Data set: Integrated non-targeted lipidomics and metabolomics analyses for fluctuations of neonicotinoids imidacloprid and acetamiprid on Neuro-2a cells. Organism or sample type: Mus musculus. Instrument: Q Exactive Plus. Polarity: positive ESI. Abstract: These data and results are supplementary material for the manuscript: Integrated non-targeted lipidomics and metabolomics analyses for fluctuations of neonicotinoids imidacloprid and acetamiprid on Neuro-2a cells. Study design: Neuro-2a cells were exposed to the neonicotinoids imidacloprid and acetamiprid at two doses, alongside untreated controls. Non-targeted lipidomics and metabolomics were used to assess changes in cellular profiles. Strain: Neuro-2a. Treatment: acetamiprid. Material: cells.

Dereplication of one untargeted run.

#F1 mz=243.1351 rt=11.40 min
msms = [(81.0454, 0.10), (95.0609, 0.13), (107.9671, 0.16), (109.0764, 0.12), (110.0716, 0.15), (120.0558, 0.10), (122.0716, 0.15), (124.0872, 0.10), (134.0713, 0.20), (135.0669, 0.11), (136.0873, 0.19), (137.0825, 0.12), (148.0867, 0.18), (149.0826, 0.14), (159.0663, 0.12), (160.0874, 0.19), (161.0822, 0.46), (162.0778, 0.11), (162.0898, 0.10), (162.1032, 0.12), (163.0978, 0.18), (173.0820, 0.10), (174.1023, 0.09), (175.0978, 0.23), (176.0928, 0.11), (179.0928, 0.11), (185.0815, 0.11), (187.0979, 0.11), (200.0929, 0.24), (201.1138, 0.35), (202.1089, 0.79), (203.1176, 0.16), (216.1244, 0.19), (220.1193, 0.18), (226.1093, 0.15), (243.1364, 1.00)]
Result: Composition C12H15N6+; not identified further. This ion alone may not settle the call. Estimated probability 0.97.
Annotated peaks: 81.0454 = C4H5N2+; 95.0609 = C5H7N2+; 109.0764 = C6H9N2+; 110.0716 = C5H8N3+; 120.0558 = C6H6N3+; 122.0716 = C6H8N3+; 124.0872 = C6H10N3+; 134.0713 = C7H8N3+; 135.0669 = C6H7N4+; 136.0873 = C7H10N3+; 137.0825 = C6H9N4+; 148.0867 = C8H10N3+ loss of C4H5N3; 149.0826 = C7H9N4+ loss of C5H6N2; 159.0663 = C8H7N4+ loss of C4H8N2; 160.0874 = C9H10N3+ loss of C3H5N3; 161.0822 = C8H9N4+ loss of C4H6N2; 162.0778 = C7H8N5+ loss of C5H7N; 162.0898 = C8H10N4+•; 162.1032 = C9H12N3+ loss of C3H3N3; 163.0978 = C8H11N4+ loss of C4H4N2; 173.0820 = C9H9N4+ loss of C3H6N2; 174.1023 = C10H12N3+ loss of C2H3N3; 175.0978 = C9H11N4+ loss of C3H4N2; 176.0928 = C8H10N5+ loss of C4H5N; 187.0979 = C10H11N4+ loss of C2H4N2; 200.0929 = C10H10N5+ loss of C2H5N; 201.1138 = C11H13N4+ loss of CH2N2; 202.1089 = C10H12N5+ loss of C2H3N; 203.1176 = C10H13N5+•; 216.1244 = C11H14N5+ loss of HCN; 226.1093 = C12H12N5+ loss of NH3; 243.1364 = precursor

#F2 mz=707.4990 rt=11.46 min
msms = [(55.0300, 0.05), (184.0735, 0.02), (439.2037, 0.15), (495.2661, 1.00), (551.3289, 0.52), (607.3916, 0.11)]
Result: Unassigned.

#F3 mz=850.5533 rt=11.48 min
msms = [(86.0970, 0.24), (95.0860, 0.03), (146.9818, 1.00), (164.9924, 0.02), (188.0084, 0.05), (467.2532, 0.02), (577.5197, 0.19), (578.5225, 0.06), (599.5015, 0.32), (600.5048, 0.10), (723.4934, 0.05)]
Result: Unknown.

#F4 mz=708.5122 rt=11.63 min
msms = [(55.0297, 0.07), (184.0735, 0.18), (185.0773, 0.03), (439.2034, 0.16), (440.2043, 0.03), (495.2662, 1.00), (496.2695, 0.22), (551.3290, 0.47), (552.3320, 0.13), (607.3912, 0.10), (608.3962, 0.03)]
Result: No confident match or formula.

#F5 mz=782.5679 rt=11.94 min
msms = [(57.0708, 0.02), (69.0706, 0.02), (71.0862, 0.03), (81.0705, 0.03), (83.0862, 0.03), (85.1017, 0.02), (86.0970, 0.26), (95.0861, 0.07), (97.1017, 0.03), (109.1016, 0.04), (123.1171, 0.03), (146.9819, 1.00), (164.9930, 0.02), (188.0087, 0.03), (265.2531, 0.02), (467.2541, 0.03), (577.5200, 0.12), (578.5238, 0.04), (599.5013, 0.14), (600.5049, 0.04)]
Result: Composition C42H82NNaO8P+; not identified further. Estimated probability 1.00.
Annotated peaks: 86.0970 = C5H12N+; 95.0861 = C7H11+; 109.1016 = C8H13+; 146.9819 = C2H5NaO4P+; 599.5013 = C37H68NaO4+

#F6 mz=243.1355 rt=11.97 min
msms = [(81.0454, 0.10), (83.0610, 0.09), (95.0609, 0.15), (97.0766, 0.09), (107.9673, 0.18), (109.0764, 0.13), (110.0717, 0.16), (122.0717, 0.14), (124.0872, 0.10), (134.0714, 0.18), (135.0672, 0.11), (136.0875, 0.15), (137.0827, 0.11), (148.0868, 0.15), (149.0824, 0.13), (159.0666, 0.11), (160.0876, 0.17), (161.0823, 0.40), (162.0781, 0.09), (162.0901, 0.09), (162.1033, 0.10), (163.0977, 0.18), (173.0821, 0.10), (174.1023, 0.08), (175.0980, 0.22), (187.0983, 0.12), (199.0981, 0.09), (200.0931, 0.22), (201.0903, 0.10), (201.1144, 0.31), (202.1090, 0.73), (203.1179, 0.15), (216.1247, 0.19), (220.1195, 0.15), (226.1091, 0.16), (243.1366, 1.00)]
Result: Composition C12H15N6+; not identified further. This ion alone may not settle the call. Estimated probability 0.96.
Annotated peaks: 81.0454 = C4H5N2+; 83.0610 = C4H7N2+; 95.0609 = C5H7N2+; 97.0766 = C5H9N2+; 109.0764 = C6H9N2+; 110.0717 = C5H8N3+; 122.0717 = C6H8N3+; 124.0872 = C6H10N3+; 134.0714 = C7H8N3+; 135.0672 = C6H7N4+; 136.0875 = C7H10N3+; 137.0827 = C6H9N4+; 148.0868 = C8H10N3+ loss of C4H5N3; 149.0824 = C7H9N4+ loss of C5H6N2; 159.0666 = C8H7N4+ loss of C4H8N2; 160.0876 = C9H10N3+ loss of C3H5N3; 161.0823 = C8H9N4+ loss of C4H6N2; 162.0781 = C7H8N5+ loss of C5H7N; 162.0901 = C8H10N4+•; 162.1033 = C9H12N3+ loss of C3H3N3; 163.0977 = C8H11N4+ loss of C4H4N2; 173.0821 = C9H9N4+ loss of C3H6N2; 174.1023 = C10H12N3+ loss of C2H3N3; 175.0980 = C9H11N4+ loss of C3H4N2; 187.0983 = C10H11N4+ loss of C2H4N2; 199.0981 = C11H11N4+ loss of CH4N2; 200.0931 = C10H10N5+ loss of C2H5N; 201.1144 = C11H13N4+ loss of CH2N2; 202.1090 = C10H12N5+ loss of C2H3N; 203.1179 = C10H13N5+•; 216.1247 = C11H14N5+ loss of HCN; 226.1091 = C12H12N5+ loss of NH3; 243.1366 = precursor

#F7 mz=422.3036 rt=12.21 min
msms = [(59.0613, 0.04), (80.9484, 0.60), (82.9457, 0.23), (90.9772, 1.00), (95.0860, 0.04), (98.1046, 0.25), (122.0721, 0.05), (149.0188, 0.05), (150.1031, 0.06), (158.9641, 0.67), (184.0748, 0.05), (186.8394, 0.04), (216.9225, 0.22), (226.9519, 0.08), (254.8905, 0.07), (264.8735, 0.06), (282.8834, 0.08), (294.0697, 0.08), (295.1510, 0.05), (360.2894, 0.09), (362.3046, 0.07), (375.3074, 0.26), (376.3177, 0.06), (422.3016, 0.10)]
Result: No confident match or formula.

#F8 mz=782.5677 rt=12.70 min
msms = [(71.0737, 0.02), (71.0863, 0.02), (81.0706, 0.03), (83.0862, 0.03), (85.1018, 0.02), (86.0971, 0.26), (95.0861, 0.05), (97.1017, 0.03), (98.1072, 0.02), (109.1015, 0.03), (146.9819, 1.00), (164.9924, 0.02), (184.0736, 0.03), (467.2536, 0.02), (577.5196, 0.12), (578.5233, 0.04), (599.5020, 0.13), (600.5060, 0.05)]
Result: [M+Na]+ of PC 34:1, C42H82NO8P. Estimated probability 0.93.
Annotated peaks: 86.0971 = C5H12N+; 95.0861 = C7H11+; 146.9819 = C2H5NaO4P+; 599.5020 = C37H68NaO4+

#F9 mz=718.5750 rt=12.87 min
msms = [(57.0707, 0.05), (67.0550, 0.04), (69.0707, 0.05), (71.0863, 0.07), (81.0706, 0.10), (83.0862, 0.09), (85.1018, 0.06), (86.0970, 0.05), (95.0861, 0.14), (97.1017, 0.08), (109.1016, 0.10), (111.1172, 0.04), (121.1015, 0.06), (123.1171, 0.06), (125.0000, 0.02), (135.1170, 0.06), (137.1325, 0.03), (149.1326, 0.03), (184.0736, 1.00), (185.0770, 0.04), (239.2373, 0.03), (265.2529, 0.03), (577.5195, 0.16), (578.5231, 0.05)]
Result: Lipid: PC O-32:1 (C40H80NO7P, [M+H]+).
Annotated peaks: 57.0707 = C4H9+; 69.0707 = C5H9+; 71.0863 = C5H11+; 81.0706 = C6H9+; 83.0862 = C6H11+; 85.1018 = C6H13+; 86.0970 = C5H12N+; 95.0861 = C7H11+; 97.1017 = C7H13+; 109.1016 = C8H13+; 111.1172 = C8H15+; 121.1015 = C9H13+; 123.1171 = C9H15+; 135.1170 = C10H15+; 184.0736 = C5H15NO4P+; 577.5195 = C37H69O4+

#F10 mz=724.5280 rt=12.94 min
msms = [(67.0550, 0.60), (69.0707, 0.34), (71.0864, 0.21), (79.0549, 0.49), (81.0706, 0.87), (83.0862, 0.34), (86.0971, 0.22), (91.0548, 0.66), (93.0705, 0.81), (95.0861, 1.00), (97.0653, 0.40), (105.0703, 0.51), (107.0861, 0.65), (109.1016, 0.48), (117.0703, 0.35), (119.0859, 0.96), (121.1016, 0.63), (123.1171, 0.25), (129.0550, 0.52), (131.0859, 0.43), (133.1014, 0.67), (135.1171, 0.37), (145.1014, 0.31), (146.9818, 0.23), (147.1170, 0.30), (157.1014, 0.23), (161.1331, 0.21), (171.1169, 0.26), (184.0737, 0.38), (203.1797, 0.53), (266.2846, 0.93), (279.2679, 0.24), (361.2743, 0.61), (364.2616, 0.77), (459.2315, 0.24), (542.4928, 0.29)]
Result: Composition C41H75NO7P+; not identified further. Likely class: Glycerophospholipids. Estimated probability 1.00.
Annotated peaks: 67.0550 = C5H7+; 69.0707 = C5H9+; 71.0864 = C5H11+; 79.0549 = C6H7+; 81.0706 = C6H9+; 83.0862 = C6H11+; 86.0971 = C5H12N+; 91.0548 = C7H7+; 93.0705 = C7H9+; 95.0861 = C7H11+; 97.0653 = C6H9O+; 105.0703 = C8H9+; 107.0861 = C8H11+; 109.1016 = C8H13+; 117.0703 = C9H9+; 119.0859 = C9H11+; 121.1016 = C9H13+; 123.1171 = C9H15+; 129.0550 = C6H9O3+; 131.0859 = C10H11+; 133.1014 = C10H13+; 135.1171 = C10H15+; 145.1014 = C11H13+; 147.1170 = C11H15+; 157.1014 = C12H13+; 161.1331 = C12H17+; 171.1169 = C13H15+; 184.0737 = C5H15NO4P+; 203.1797 = C15H23+; 266.2846 = C18H36N+; 361.2743 = C23H37O3+; 364.2616 = C18H39NO4P+

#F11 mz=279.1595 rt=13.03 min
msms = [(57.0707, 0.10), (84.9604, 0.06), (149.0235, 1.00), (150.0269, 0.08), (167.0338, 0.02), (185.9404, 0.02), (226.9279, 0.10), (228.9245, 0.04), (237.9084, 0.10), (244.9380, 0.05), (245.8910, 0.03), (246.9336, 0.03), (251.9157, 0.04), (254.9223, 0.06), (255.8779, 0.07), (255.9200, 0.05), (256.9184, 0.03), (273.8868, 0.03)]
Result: Composition C16H23O4+; not identified further. Likely class: Benzene and substituted derivatives. Estimated probability 1.00.
Annotated peaks: 57.0707 = C4H9+; 149.0235 = C8H5O3+
Chance of each structure for C16H22O4 [M+H]+: Octyl hydrogen phthalate, CCCCCCCCOC(=O)c1ccccc1C(=O)O 0.11; Diisobutyl phthalate, CC(C)COC(=O)c1ccccc1C(=O)OCC(C)C 0.08; MEHP, CCCCC(CC)COC(=O)c1ccccc1C(=O)O 0.06; Dibutyl phthalate, CCCCOC(=O)c1ccccc1C(=O)OCCCC 0.05; none of these 0.70

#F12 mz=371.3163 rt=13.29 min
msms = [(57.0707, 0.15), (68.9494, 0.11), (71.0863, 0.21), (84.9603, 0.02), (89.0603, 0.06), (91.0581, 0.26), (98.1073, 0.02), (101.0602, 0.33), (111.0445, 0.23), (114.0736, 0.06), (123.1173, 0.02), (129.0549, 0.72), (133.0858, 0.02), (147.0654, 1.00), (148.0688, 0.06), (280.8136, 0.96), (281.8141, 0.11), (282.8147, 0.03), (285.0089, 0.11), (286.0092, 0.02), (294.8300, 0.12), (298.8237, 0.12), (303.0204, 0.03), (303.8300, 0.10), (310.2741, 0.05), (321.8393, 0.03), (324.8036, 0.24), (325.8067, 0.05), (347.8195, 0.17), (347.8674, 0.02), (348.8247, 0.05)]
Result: Composition C22H43O4+; not identified further. Estimated probability 0.98.
Annotated peaks: 57.0707 = C4H9+; 71.0863 = C5H11+; 101.0602 = C5H9O2+; 111.0445 = C6H7O2+; 129.0549 = C6H9O3+; 147.0654 = C6H11O4+

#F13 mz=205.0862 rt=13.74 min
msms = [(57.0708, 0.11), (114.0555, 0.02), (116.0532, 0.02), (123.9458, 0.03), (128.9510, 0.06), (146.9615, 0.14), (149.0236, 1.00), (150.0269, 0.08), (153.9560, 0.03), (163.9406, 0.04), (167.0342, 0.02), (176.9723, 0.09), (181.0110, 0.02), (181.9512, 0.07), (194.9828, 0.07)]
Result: Composition C12H13O3+; not identified further. Estimated probability 0.99.
Annotated peaks: 57.0708 = C4H9+; 149.0236 = C8H5O3+ loss of C4H8
Chance of each structure for C12H14O4 [M+H-H2O]+: Diethyl phthalate, CCOC(=O)c1ccccc1C(=O)OCC 0.11; Monobutyl phthalate, CCCCOC(=O)c1ccccc1C(=O)O 0.06; none of these 0.83

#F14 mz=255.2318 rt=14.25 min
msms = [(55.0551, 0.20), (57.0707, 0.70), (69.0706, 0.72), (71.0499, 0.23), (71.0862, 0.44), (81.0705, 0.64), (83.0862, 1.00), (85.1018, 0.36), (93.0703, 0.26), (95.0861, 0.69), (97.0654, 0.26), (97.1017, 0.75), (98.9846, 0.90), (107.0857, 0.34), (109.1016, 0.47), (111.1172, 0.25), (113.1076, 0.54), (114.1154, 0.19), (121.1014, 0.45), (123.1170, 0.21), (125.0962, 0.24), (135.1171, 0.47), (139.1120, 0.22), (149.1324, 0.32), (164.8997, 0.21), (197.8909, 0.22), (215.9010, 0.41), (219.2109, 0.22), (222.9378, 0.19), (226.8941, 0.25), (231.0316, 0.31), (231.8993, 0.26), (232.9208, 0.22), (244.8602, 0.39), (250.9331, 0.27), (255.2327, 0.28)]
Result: Composition C16H31O2+; not identified further. May be an in-source fragment. Estimated probability 1.00.
Annotated peaks: 55.0551 = C4H7+; 57.0707 = C4H9+; 69.0706 = C5H9+; 71.0499 = C4H7O+; 71.0862 = C5H11+; 81.0705 = C6H9+; 83.0862 = C6H11+; 85.1018 = C6H13+; 93.0703 = C7H9+; 95.0861 = C7H11+; 97.0654 = C6H9O+; 97.1017 = C7H13+; 107.0857 = C8H11+; 109.1016 = C8H13+; 111.1172 = C8H15+; 121.1014 = C9H13+; 123.1170 = C9H15+; 125.0962 = C8H13O+; 135.1171 = C10H15+; 139.1120 = C9H15O+; 219.2109 = C16H27+ loss of 2 H2O; 255.2327 = precursor

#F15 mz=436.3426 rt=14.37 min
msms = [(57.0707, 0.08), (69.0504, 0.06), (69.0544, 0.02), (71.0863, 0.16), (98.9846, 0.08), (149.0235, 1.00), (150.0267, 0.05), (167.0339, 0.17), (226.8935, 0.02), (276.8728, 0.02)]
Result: Likely formula C26H42O4 ([M+NH4]+, ion C26H46NO4+). Likely class: Benzene and substituted derivatives. Estimated probability 0.90.
Annotated peaks: 57.0707 = C4H9+; 71.0863 = C5H11+; 149.0235 = C8H5O3+; 167.0339 = C8H7O4+
Chance of each structure for C26H42O4 [M+NH4]+: Dinonyl phthalate, CCCCCCCCCOC(=O)c1ccccc1C(=O)OCCCCCCCCC 0.11; Octyl decyl phthalate, CCCCCCCCCCOC(=O)c1ccccc1C(=O)OCCCCCCCC 0.05; 1-O-heptyl 2-O-undecyl benzene-1,2-dicarboxylate, CCCCCCCCCCCOC(=O)c1ccccc1C(=O)OCCCCCCC 0.04; bis(2-ethylheptyl) benzene-1,2-dicarboxylate, CCCCCC(CC)COC(=O)c1ccccc1C(=O)OCC(CC)CCCCC 0.03; none of these 0.77

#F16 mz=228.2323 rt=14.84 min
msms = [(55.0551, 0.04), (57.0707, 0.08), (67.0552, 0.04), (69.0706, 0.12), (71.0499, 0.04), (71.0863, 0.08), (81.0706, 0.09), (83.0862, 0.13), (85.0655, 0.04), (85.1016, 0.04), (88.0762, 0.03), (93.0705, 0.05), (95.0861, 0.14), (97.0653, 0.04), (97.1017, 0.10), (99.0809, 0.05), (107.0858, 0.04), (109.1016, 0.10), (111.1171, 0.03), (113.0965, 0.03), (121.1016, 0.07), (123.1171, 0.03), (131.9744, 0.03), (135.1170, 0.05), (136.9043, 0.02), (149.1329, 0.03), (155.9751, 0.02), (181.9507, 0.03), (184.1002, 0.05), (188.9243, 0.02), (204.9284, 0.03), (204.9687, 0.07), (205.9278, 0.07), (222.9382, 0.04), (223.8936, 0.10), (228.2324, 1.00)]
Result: Likely formula C14H26O ([M+NH4]+, ion C14H30NO+). Estimated probability 0.98.
Annotated peaks: 55.0551 = C4H7+; 57.0707 = C4H9+; 67.0552 = C5H7+; 69.0706 = C5H9+; 71.0499 = C4H7O+; 71.0863 = C5H11+; 81.0706 = C6H9+; 83.0862 = C6H11+; 85.0655 = C5H9O+; 85.1016 = C6H13+; 93.0705 = C7H9+; 95.0861 = C7H11+; 97.0653 = C6H9O+; 97.1017 = C7H13+; 99.0809 = C6H11O+; 107.0858 = C8H11+; 109.1016 = C8H13+; 111.1171 = C8H15+; 113.0965 = C7H13O+; 121.1016 = C9H13+; 123.1171 = C9H15+; 228.2324 = precursor
Chance of each structure: Tetradecanamide, CCCCCCCCCCCCCC(N)=O as [M+H]+ 0.15; 2-methylidenetridecanal, C=C(C=O)CCCCCCCCCCC as [M+NH4]+ 0.04; none of these 0.81
